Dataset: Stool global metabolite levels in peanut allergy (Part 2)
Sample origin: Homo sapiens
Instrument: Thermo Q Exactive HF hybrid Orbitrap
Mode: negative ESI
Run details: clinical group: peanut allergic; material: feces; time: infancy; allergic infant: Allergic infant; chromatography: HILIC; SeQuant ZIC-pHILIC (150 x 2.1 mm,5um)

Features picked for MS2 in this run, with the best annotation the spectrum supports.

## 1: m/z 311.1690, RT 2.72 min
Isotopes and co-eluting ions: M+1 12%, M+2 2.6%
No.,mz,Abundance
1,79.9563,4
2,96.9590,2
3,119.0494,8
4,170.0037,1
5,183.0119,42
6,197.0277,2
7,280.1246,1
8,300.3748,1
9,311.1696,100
Likely formula C17H28O3S ([M-H]-, ion C17H27O3S-). Likely class: Benzene and substituted derivatives. (p = 0.97).
Peaks:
311.1696 = precursor
197.0277 = C9H9O3S-
183.0119 = C8H7O3S-
Ranked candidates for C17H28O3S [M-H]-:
4-undecan-3-ylbenzenesulfonic acid, CCCCCCCCC(CC)c1ccc(S(=O)(=O)O)cc1 0.13
4-undecan-6-ylbenzenesulfonic acid, CCCCCC(CCCCC)c1ccc(S(=O)(=O)O)cc1 0.11
C11-LAS, CCCCCCC(CCCC)c1ccc(S(=O)(=O)O)cc1 0.07
4-undecan-2-ylbenzenesulfonic acid, CCCCCCCCCC(C)c1ccc(S(=O)(=O)O)cc1 0.07
none of these 0.62

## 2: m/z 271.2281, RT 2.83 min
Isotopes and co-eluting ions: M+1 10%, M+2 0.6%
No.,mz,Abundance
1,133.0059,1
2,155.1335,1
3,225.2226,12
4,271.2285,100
The ion is C16H31O3-. Likely class: Fatty Acyls. (p = 1.00).
Peaks:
271.2285 = precursor
225.2226 = C15H29O- (loss of CH2O2)

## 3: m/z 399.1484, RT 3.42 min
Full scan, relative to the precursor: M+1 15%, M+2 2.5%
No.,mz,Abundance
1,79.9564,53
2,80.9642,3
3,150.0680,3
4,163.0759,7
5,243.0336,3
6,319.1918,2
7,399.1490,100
No confident match or formula.

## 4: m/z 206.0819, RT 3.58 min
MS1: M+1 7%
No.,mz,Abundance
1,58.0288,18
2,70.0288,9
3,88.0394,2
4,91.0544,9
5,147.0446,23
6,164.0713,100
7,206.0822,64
[M-H]- of N-acetylphenylalanine (C11H13NO3); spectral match. CC(=O)NC(Cc1ccccc1)C(=O)O. Class: Organic acids and derivatives / Carboxylic acids and derivatives.
Peaks:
206.0822 = precursor
164.0713 = C9H10NO2- (loss of C2H2O)
147.0446 = C9H7O2- (loss of C2H5NO)

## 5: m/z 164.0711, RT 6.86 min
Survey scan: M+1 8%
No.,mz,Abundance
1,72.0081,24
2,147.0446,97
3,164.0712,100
The ion is C9H10NO2-. Likely class: Carboxylic acids and derivatives. (p = 1.00).
Peaks:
164.0712 = precursor
147.0446 = C9H7O2- (loss of NH3)

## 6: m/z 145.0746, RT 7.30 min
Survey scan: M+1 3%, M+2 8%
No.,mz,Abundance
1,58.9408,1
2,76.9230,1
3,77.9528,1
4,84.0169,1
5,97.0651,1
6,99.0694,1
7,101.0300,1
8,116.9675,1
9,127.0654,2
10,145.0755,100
No annotation.

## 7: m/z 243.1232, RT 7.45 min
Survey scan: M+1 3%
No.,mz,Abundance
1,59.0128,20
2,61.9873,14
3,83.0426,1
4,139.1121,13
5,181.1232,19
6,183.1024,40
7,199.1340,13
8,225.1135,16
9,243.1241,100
The ion is C12H19O5-. (p = 1.00).
Peaks:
243.1241 = precursor
225.1135 = C12H17O4- (loss of H2O)
199.1340 = C11H19O3- (loss of CO2)
183.1024 = C10H15O3- (loss of C2H4O2)
181.1232 = C11H17O2- (loss of CH2O3)

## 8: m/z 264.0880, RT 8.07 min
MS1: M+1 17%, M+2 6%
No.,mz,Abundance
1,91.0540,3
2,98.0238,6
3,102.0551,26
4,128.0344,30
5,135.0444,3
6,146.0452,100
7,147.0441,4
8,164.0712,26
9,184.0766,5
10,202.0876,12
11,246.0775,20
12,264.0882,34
C13H15NO5, seen as [M-H]-; assigned to N-Phenylacetylglutamic acid, O=C(O)CCC(NC(=O)Cc1ccccc1)C(=O)O. Likely class: Carboxylic acids and derivatives. (p = 0.90).
Peaks:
264.0882 = precursor
246.0775 = C13H12NO4- (loss of H2O)
202.0876 = C12H12NO2- (loss of CH2O3)
184.0766 = C12H10NO- (loss of CH4O4)
164.0712 = C9H10NO2-
146.0452 = C5H8NO4-
Ranked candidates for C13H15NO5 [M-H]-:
N-Phenylacetylglutamic acid, O=C(O)CCC(NC(=O)Cc1ccccc1)C(=O)O 0.90
none of these 0.10

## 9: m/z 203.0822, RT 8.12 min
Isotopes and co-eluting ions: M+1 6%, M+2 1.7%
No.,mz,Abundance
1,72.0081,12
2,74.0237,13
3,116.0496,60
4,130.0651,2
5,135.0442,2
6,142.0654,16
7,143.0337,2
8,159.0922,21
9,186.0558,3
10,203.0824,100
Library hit: Tryptophan; C11H12N2O2; [M-H]-; NC(Cc1c[nH]c2ccccc12)C(=O)O. Compound class: Organoheterocyclic compounds > Indoles and derivatives.
Peaks:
203.0824 = precursor
186.0558 = C11H8NO2- (loss of NH3)
159.0922 = C10H11N2- (loss of CO2)

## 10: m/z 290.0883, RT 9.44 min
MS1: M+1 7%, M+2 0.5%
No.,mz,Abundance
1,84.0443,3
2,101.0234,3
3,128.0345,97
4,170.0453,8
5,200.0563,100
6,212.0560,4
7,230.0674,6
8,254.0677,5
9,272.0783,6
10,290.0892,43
Likely formula C11H17NO8 ([M-H]-, ion C11H16NO8-). Likely class: Carboxylic acids and derivatives. (p = 0.99).
Peaks:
290.0892 = precursor
272.0783 = C11H14NO7- (loss of H2O)
254.0677 = C11H12NO6- (loss of 2 H2O)
230.0674 = C9H12NO6- (loss of C2H4O2)
200.0563 = C8H10NO5- (loss of C3H6O3)
170.0453 = C7H8NO4-
Ranked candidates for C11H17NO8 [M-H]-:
N-Fructosyl pyroglutamate, O=C(O)C1CCC(=O)N1CC1(O)OC(CO)C(O)C1O 0.30
O=C(O)C1CCC(=O)N1CC1(O)OCC(O)C(O)C1O 0.17
O=C(CN1C(=O)CCC1C(=O)O)C(O)C(O)C(O)CO 0.05
none of these 0.48

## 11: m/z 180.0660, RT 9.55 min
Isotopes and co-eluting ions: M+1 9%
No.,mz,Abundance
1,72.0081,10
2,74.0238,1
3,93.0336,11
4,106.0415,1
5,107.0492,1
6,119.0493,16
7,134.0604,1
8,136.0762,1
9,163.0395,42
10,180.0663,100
Putatively Tyrosine (C9H11NO3, [M-H]-): NC(Cc1ccc(O)cc1)C(=O)O. Class: Organic acids and derivatives > Carboxylic acids and derivatives.
Peaks:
180.0663 = precursor
163.0395 = C9H7O3- (loss of NH3)
136.0762 = C8H10NO- (loss of CO2)

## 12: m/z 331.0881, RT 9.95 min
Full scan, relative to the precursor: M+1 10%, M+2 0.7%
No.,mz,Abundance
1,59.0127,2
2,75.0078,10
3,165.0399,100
The ion is C10H19O12-. Likely class: Organooxygen compounds. This ion alone may not settle the call. (p = 0.98).
Peaks:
165.0399 = C5H9O6-

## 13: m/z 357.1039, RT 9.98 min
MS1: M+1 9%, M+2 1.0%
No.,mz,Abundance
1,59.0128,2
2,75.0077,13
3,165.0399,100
The ion is C12H21O12-. (p = 0.99).
Peaks:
165.0399 = C5H9O6-

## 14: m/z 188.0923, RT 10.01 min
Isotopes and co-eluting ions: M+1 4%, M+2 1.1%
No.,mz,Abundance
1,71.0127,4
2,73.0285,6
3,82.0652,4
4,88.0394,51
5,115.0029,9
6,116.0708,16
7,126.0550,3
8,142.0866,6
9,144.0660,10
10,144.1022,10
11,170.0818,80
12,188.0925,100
The ion is C8H14NO4-. Likely class: Carboxylic acids and derivatives. (p = 0.98).
Peaks:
188.0925 = precursor
170.0818 = C8H12NO3- (loss of H2O)
144.0660 = C6H10NO3- (loss of C2H4O)

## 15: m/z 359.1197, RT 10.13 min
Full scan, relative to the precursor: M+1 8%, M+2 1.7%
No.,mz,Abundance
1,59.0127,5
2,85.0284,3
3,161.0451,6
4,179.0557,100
The ion is C12H23O12-. Likely class: Organooxygen compounds. (p = 0.99).
Peaks:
179.0557 = C6H11O6-
161.0451 = C6H9O5-

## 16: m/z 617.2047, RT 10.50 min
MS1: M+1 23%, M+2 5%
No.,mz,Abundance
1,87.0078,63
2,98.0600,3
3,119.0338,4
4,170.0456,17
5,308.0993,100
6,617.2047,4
The ion is C22H37N2O18-. Likely class: Organooxygen compounds. This ion alone may not settle the call. (p = 0.98).
Peaks:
617.2047 = precursor
308.0993 = C11H18NO9-
170.0456 = C7H8NO4-

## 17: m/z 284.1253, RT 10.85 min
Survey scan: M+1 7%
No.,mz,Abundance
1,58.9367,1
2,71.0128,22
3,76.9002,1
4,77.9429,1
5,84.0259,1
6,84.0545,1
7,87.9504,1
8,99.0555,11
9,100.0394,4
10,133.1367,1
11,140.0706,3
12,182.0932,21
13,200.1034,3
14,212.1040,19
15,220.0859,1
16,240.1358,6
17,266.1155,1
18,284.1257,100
Likely formula C12H19N3O5 ([M-H]-, ion C12H18N3O5-). (p = 0.89).
Peaks:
284.1257 = precursor
240.1358 = C11H18N3O3- (loss of CO2)
212.1040 = C9H14N3O3- (loss of C3H4O2)
200.1034 = C8H14N3O3- (loss of C4H4O2)
182.0932 = C8H12N3O2-

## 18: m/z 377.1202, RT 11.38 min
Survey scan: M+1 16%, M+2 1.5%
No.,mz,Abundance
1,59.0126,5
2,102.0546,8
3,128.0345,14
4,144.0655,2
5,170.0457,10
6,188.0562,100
The ion is C14H21N2O10-. Likely class: Carboxylic acids and derivatives. (p = 1.00).
Peaks:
188.0562 = C7H10NO5-
170.0457 = C7H8NO4-

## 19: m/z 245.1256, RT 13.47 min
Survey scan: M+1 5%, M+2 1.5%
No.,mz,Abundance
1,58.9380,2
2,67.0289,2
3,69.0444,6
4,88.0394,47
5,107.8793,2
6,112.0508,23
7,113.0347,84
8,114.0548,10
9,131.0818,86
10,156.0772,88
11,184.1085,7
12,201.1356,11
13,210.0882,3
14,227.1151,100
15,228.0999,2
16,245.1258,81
The ion is C9H17N4O4-. Likely class: Carboxylic acids and derivatives. (p = 1.00).
Peaks:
245.1258 = precursor
227.1151 = C9H15N4O3- (loss of H2O)
201.1356 = C8H17N4O2- (loss of CO2)
184.1085 = C8H14N3O2- (loss of CH3NO2)
156.0772 = C6H10N3O2- (loss of C3H7NO2)

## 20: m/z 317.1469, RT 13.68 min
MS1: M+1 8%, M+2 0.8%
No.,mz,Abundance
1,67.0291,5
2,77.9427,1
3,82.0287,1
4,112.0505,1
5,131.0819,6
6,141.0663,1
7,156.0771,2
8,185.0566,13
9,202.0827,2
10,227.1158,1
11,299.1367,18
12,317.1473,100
The ion is C12H21N4O6-. Likely class: Carboxylic acids and derivatives. (p = 0.99).
Peaks:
317.1473 = precursor
299.1367 = C12H19N4O5- (loss of H2O)
202.0827 = C7H12N3O4-
185.0566 = C7H9N2O4-
131.0819 = C5H11N2O2-

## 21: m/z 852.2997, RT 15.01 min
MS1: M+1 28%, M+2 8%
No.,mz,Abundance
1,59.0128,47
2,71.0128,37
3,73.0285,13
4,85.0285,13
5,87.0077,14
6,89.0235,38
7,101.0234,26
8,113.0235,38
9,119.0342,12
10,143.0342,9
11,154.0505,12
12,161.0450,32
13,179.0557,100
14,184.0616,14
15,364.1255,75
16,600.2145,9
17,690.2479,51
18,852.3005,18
The ion is C32H54NO25-. (p = 0.93).
Peaks:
852.3005 = precursor
690.2479 = C26H44NO20-
600.2145 = C23H38NO17-
364.1255 = C14H22NO10-
184.0616 = C8H10NO4-
179.0557 = C6H11O6-
161.0450 = C6H9O5-
154.0505 = C7H8NO3-
